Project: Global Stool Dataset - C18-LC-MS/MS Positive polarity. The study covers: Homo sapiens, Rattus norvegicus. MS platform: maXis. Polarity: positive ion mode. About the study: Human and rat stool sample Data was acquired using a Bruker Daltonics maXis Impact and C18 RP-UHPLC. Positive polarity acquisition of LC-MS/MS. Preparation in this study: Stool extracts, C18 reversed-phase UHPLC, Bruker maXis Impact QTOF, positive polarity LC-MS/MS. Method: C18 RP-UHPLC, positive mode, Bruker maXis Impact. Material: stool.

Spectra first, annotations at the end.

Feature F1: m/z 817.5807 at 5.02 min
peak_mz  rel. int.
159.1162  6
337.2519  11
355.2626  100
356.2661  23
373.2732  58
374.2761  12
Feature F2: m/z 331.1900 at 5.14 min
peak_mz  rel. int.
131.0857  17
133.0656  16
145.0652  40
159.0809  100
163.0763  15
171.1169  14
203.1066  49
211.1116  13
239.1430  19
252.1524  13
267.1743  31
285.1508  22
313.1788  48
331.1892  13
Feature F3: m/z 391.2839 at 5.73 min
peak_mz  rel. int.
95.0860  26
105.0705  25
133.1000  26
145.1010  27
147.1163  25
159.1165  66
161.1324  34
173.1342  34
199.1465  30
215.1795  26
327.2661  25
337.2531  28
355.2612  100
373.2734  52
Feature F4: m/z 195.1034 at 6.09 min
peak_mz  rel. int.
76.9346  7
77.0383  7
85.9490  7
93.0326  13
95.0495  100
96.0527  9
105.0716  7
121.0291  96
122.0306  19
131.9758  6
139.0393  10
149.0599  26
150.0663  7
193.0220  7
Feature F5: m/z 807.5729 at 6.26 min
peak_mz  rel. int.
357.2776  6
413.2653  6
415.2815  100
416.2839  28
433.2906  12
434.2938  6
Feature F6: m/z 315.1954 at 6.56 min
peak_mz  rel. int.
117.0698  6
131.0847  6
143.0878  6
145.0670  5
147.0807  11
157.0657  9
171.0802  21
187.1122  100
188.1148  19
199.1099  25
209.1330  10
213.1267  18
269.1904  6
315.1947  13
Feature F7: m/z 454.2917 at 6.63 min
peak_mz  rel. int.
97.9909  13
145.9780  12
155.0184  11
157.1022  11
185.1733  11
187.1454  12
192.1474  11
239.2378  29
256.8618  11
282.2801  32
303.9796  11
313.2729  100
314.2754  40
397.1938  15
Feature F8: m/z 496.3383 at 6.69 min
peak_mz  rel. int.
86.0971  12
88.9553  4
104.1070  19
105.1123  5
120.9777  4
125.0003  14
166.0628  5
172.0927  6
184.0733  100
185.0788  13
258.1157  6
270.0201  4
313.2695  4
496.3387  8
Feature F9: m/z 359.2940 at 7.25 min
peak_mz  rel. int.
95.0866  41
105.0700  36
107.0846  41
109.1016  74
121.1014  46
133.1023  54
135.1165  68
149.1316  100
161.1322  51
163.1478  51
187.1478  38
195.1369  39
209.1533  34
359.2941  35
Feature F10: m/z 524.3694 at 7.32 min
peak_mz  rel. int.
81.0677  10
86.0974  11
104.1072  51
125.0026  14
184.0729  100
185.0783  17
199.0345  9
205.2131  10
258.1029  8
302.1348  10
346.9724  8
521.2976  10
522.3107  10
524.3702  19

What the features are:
F1 (817.5807): Composition C48H81O10+; not identified further.
Annotated peaks: 373.2732: C24H37O3+; 355.2626: C24H35O2+; 337.2519: C24H33O+; 159.1162: C12H15+
Candidates for C24H40O5 [2M+H]+, with the chance of each: cholic acid, CC(CCC(=O)O)C1CCC2C3C(O)CC4CC(O)CCC4(C)C3CC(O)C12C, p=0.30; not listed, p=0.70
F2 (331.1900): Composition C20H27O4+; not identified further. Likely class: Prenol lipids.
Annotated peaks: 331.1892: precursor; 313.1788: C20H25O3+ loss of H2O; 285.1508: C18H21O3+ loss of C2H6O; 267.1743: C19H23O+ loss of CH2O2 + H2O; 239.1430: C17H19O+ loss of C3H8O3; 211.1116: C15H15O+; 203.1066: C13H15O2+; 171.1169: C13H15+; 163.0763: C10H11O2+; 159.0809: C11H11O+; 145.0652: C10H9O+; 133.0656: C9H9O+; 131.0857: C10H11+
F3 (391.2839): Composition C24H39O4+; not identified further. Likely class: Steroids and steroid derivatives.
Annotated peaks: 373.2734: C24H37O3+ loss of H2O; 355.2612: C24H35O2+ loss of 2 H2O; 337.2531: C24H33O+ loss of 3 H2O; 327.2661: C23H35O+ loss of CH2O2 + H2O; 215.1795: C16H23+; 199.1465: C15H19+; 161.1324: C12H17+; 159.1165: C12H15+; 147.1163: C11H15+; 145.1010: C11H13+; 133.1000: C10H13+; 105.0705: C8H9+; 95.0860: C7H11+
F4 (195.1034): Unassigned.
F5 (807.5729): Composition C48H80NaO8+; not identified further. Likely class: Steroids and steroid derivatives.
F6 (315.1954): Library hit: 1,4a-dimethyl-9-oxo-7-propan-2-yl-3,4,10,10a-tetrahydro-2H-phenanthrene-1-carboxylic acid; C20H26O3; [M+H]+; CC(C)c1ccc2c(c1)C(=O)CC1C(C)(C(=O)O)CCCC21C.
Annotated peaks: 315.1947: precursor; 269.1904: C19H25O+ loss of CH2O2; 213.1267: C15H17O+; 209.1330: C16H17+; 187.1122: C13H15O+; 171.0802: C12H11O+; 157.0657: C11H9O+; 147.0807: C10H11O+; 131.0847: C10H11+; 117.0698: C9H9+
F7 (454.2917): Level 3: LPE 16:0 | C21H44NO7P | [M+H]+.
Annotated peaks: 313.2729: C19H37O3+; 282.2801: C18H36NO+; 239.2378: C16H31O+; 157.1022: C12H13+
F8 (496.3383): Lipid: LPC 16:0 (C24H50NO7P, [M+H]+).
Annotated peaks: 496.3387: precursor; 184.0733: C5H15NO4P+; 166.0628: C5H13NO3P+; 125.0003: C2H6O4P+; 104.1070: C5H14NO+; 86.0971: C5H12N+
F9 (359.2940): Composition C24H39O2+; not identified further. Likely class: Steroids and steroid derivatives.
Annotated peaks: 359.2941: precursor; 209.1533: C13H21O2+; 195.1369: C12H19O2+; 187.1478: C14H19+; 163.1478: C12H19+; 161.1322: C12H17+; 149.1316: C11H17+; 135.1165: C10H15+; 133.1023: C10H13+; 121.1014: C9H13+; 109.1016: C8H13+; 107.0846: C8H11+; 105.0700: C8H9+; 95.0866: C7H11+
F10 (524.3694): lysophosphatidylcholine; LPC 18:0; C26H54NO7P; [M+H]+.
Annotated peaks: 524.3702: precursor; 302.1348: C10H25NO7P+; 184.0729: C5H15NO4P+; 104.1072: C5H14NO+; 86.0974: C5H12N+
